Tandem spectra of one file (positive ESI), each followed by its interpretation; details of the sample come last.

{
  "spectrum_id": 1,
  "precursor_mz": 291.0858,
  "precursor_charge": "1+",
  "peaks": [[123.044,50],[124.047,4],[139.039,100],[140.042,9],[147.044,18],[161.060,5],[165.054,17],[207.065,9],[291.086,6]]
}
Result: [M+H]+ of epicatechin (C15H14O6); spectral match. Oc1cc(O)c2c(c1)OC(c1ccc(O)c(O)c1)C(O)C2 Could also be 3`,4,4`,5,7-Pentahydroxyflavan (Oc1cc(O)c2c(c1)OC(c1ccc(O)c(O)c1)CC2O). Retention time: 104 s.

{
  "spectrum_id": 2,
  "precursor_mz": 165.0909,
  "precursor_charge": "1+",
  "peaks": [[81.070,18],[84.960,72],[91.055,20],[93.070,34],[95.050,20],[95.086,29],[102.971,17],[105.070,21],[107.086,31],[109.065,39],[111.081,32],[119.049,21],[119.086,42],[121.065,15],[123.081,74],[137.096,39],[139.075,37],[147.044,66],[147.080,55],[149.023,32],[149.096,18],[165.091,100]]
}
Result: Composition C10H13O2+; not identified further. Retention time: 104 s.
Ranked candidates: 7% 1-phenylethyl acetate, CC(=O)OC(C)c1ccccc1 as [M+H]+; 6% Furfuryl pentanoate, CCCCC(=O)OCc1ccco1 as [M+H-H2O]+; 87% none of these

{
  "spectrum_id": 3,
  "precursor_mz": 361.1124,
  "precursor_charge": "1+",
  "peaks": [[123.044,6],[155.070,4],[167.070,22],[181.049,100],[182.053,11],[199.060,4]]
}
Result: C15H21O10+; most likely C15H20O10 as [M+H]+. No structure assigned. Retention time: 109 s.
Ranked candidates for C15H20O10 [M+H]+: 32% COc1cc(C(=O)OCC2OC(O)C(O)C(O)C2O)cc(OC)c1O; 5% COc1cc(C(=O)C2(O)OC(CO)C(O)C(O)C2O)cc(OC)c1O; 3% COc1cc(C(=O)OCC(O)C(O)C(O)C(O)C=O)cc(OC)c1O (in silico); 60% none of these

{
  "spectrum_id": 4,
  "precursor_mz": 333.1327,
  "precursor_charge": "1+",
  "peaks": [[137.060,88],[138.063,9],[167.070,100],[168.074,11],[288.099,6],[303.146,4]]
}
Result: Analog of Epiafzelechin Trimethyl Ether (COc1ccc(C2Oc3cc(OC)cc(OC)c3CC2O)cc1); mass difference +15.9949, +O. Likely C18H20O6, observed as [M+H]+. Treat the relationship as a lead only. Retention time: 108 s.

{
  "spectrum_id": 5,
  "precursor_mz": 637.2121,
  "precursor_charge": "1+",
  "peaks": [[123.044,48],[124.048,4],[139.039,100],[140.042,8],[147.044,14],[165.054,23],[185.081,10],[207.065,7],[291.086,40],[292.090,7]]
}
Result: Unknown. Retention time: 105 s.

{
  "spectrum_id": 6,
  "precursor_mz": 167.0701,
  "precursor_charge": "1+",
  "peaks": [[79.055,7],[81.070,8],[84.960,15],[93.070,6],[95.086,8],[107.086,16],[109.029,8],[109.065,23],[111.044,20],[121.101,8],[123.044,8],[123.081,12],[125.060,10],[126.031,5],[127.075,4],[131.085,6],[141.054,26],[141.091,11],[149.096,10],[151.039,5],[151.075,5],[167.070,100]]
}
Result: Composition C9H11O3+; not identified further. Retention time: 109 s.

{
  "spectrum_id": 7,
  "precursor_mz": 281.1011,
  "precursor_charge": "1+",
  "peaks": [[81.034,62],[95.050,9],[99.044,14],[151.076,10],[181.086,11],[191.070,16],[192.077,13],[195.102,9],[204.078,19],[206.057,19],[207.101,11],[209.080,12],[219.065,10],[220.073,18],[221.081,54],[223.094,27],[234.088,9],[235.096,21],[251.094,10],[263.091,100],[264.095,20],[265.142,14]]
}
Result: Main product ions: 263.091 C14H15O5+, 81.034 C5H5O+. Ion formula probably C14H17O6+. Retention time: 108 s.

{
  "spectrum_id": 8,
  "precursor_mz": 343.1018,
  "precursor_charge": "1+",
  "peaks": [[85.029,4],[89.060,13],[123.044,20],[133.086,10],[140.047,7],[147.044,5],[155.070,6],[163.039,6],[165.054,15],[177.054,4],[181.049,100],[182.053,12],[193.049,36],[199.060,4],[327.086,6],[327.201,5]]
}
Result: Composition C15H19O9+; not identified further. Retention time: 108 s.

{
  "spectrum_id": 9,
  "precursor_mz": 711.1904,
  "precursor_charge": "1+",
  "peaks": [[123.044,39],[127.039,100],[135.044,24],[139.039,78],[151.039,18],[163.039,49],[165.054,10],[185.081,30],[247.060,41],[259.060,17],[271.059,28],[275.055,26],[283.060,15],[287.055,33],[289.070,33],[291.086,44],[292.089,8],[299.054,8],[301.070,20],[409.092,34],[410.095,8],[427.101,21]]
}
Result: C35H35O16+; most likely C35H34O16 as [M+H]+. No structure assigned. Class: Flavonoids. Retention time: 106 s.
Ranked candidates for C35H34O16 [M+H]+: 16% Oc1cc(O)c2c(c1)OC(c1ccc(O)c(O)c1)C(OC1OCC(O)C(O)C1O)C2c1c(O)cc(O)c2c1OC(c1ccc(O)c(O)c1)C(O)C2 (in silico); 6% Oc1cc(O)c2c(c1)OC(c1ccc(O)c(O)c1)C(O)C2c1c(OC2OCC(O)C(O)C2O)cc(O)c2c1OC(c1ccc(O)c(O)c1)C(O)C2; 78% none of these

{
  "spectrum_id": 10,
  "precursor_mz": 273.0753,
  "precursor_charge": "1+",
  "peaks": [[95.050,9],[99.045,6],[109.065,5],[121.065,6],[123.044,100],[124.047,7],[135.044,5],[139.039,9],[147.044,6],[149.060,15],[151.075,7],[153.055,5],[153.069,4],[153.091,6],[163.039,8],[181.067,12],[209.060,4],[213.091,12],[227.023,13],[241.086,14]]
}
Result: Composition C15H13O5+; not identified further. Retention time: 104 s.

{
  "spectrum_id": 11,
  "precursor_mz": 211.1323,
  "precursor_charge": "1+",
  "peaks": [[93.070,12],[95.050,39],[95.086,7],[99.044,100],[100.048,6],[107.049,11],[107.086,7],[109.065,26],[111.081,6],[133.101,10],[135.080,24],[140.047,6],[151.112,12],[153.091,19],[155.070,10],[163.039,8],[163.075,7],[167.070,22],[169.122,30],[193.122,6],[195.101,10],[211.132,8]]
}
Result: Peaks explained: 169.122 C10H17O2+, 99.044 C5H7O2+, 95.050 C6H7O+. Composition C12H19O3+; not identified further. Retention time: 106 s.

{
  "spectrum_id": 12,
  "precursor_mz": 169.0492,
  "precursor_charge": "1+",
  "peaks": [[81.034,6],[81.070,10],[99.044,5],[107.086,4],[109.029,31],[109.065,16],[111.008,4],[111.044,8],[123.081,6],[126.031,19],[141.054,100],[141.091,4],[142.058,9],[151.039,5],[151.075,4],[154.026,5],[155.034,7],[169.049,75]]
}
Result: Composition C8H9O4+; not identified further. Retention time: 106 s.

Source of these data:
Listed for the study as a whole: Homo sapiens, environmental samples
Acquired on: Orbitrap (Q-Exactive)
Study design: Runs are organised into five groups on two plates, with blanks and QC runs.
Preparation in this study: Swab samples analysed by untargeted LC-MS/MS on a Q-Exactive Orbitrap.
Material: swab
